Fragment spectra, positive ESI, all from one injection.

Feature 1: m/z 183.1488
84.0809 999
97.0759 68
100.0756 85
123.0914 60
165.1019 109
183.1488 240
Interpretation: Ion formula C10H19N2O+; adduct and structure open. Estimated probability 0.99. RT = 5.0 min.
Annotated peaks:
84.0809 = C5H10N+ loss of C5H9NO
97.0759 = C5H9N2+ loss of C5H10O
100.0756 = C5H10NO+ loss of C5H9N
123.0914 = C7H11N2+ loss of C3H8O
183.1488 = C10H19N2O+ (precursor)

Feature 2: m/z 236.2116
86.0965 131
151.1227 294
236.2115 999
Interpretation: Ion C14H26N3+, likely [M+H]+ of C14H25N3; structure open. Estimated probability 0.94. RT = 5.0 min.
Annotated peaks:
86.0965 = C5H12N+
151.1227 = C9H15N2+ loss of C5H11N
236.2115 = C14H26N3+ (precursor)

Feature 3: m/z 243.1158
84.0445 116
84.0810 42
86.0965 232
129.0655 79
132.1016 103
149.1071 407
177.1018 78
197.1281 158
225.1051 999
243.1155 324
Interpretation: Ion C11H19N2O2S+, likely [M+H]+ of C11H18N2O2S; structure open. Estimated probability 0.95. RT = 5.0 min.
Annotated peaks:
84.0445 = C4H6NO+
84.0810 = C5H10N+
86.0965 = C5H12N+
129.0655 = C5H9N2O2+
132.1016 = C6H14NO2+
149.1071 = C9H13N2+ loss of C2H6O2S
177.1018 = C10H13N2O+ loss of CH6OS
197.1281 = C10H17N2O2+ loss of CH2S
225.1051 = C11H17N2OS+ loss of H2O
243.1155 = C11H19N2O2S+ (precursor)

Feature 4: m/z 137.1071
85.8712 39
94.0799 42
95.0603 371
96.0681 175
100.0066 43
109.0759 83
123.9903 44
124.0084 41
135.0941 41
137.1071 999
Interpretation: Ion formula C8H13N2+; adduct and structure open. Estimated probability 1.00. RT = 5.0 min.
Annotated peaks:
95.0603 = C5H7N2+ loss of C3H6
109.0759 = C6H9N2+ loss of C2H4
137.1071 = C8H13N2+ (precursor)

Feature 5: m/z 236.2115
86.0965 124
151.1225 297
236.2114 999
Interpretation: Ion formula C14H26N3+; adduct and structure open. Estimated probability 0.99. RT = 5.0 min.
Annotated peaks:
86.0965 = C5H12N+
151.1225 = C9H15N2+ loss of C5H11N
236.2114 = C14H26N3+ (precursor)

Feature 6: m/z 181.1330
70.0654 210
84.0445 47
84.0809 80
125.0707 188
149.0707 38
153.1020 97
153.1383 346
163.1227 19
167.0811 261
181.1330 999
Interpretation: Ion formula C10H17N2O+; adduct and structure open. Estimated probability 0.99. RT = 5.0 min.
Annotated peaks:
70.0654 = C4H8N+
84.0445 = C4H6NO+ loss of C6H11N
84.0809 = C5H10N+ loss of C5H7NO
125.0707 = C6H9N2O+ loss of C4H8
153.1020 = C8H13N2O+ loss of C2H4
153.1383 = C9H17N2+ loss of CO
163.1227 = C10H15N2+ loss of H2O
181.1330 = C10H17N2O+ (precursor)

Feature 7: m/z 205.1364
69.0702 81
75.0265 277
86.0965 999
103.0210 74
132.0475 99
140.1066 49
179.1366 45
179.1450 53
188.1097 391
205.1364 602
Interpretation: Ion C9H21N2OS+, likely [M+H]+ of C9H20N2OS; structure open. Class: Carboximidic acids and derivatives. Estimated probability 0.96. RT = 5.0 min.
Structure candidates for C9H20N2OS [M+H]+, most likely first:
CSCCC(=O)NCCCCCN (in silico) (20%)
N-(5-aminopentyl)-2-ethylsulfanylacetamide, CCSCC(=O)NCCCCCN (5%)
not listed (75%)
Annotated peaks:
69.0702 = C5H9+
75.0265 = C3H7S+
86.0965 = C5H12N+
103.0210 = C4H7OS+
132.0475 = C5H10NOS+ loss of C4H11N
140.1066 = C8H14NO+ loss of CH7NS
188.1097 = C9H18NOS+ loss of NH3
205.1364 = C9H21N2OS+ (precursor)

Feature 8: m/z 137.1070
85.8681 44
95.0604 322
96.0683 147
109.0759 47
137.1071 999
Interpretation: Ion formula C8H13N2+; adduct and structure open. Estimated probability 1.00. RT = 5.0 min.
Annotated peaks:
95.0604 = C5H7N2+ loss of C3H6
109.0759 = C6H9N2+ loss of C2H4
137.1071 = C8H13N2+ (precursor)

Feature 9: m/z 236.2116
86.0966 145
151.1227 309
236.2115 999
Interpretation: Ion formula C14H26N3+; adduct and structure open. Estimated probability 0.99. RT = 5.0 min.
Annotated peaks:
86.0966 = C5H12N+
151.1227 = C9H15N2+ loss of C5H11N
236.2115 = C14H26N3+ (precursor)

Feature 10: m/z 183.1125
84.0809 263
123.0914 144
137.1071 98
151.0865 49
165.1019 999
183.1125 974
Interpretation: Ion C9H15N2O2+, likely [M+H]+ of C9H14N2O2; structure open. Estimated probability 0.79. RT = 5.0 min.
Annotated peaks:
84.0809 = C5H10N+ loss of C4H5NO2
123.0914 = C7H11N2+ loss of C2H4O2
137.1071 = C8H13N2+ loss of CH2O2
151.0865 = C8H11N2O+ loss of CH4O
165.1019 = C9H13N2O+ loss of H2O
183.1125 = C9H15N2O2+ (precursor)

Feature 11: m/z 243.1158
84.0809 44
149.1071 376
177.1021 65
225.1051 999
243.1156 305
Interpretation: Ion C11H19N2O2S+, likely [M+H]+ of C11H18N2O2S; structure open. Estimated probability 0.94. RT = 5.1 min.
Annotated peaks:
84.0809 = C5H10N+
149.1071 = C9H13N2+ loss of C2H6O2S
177.1021 = C10H13N2O+ loss of CH6OS
225.1051 = C11H17N2OS+ loss of H2O
243.1156 = C11H19N2O2S+ (precursor)

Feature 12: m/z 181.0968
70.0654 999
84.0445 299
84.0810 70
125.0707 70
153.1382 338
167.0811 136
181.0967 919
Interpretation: Ion formula C9H13N2O2+; adduct and structure open. Estimated probability 0.99. RT = 5.1 min.
Annotated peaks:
70.0654 = C4H8N+
84.0445 = C4H6NO+ loss of C5H7NO
84.0810 = C5H10N+ loss of C4H3NO2
125.0707 = C6H9N2O+ loss of C3H4O
167.0811 = C8H11N2O2+ loss of CH2
181.0967 = C9H13N2O2+ (precursor)

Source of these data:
Method: positive ionization, MS/MS, C18 HPLC-HRMS
Run type: pooled QC
Data set: Comparative metabolomics with Metaboseek reveals functions of peroxisomal alpha-oxidation in C. elegans
Repository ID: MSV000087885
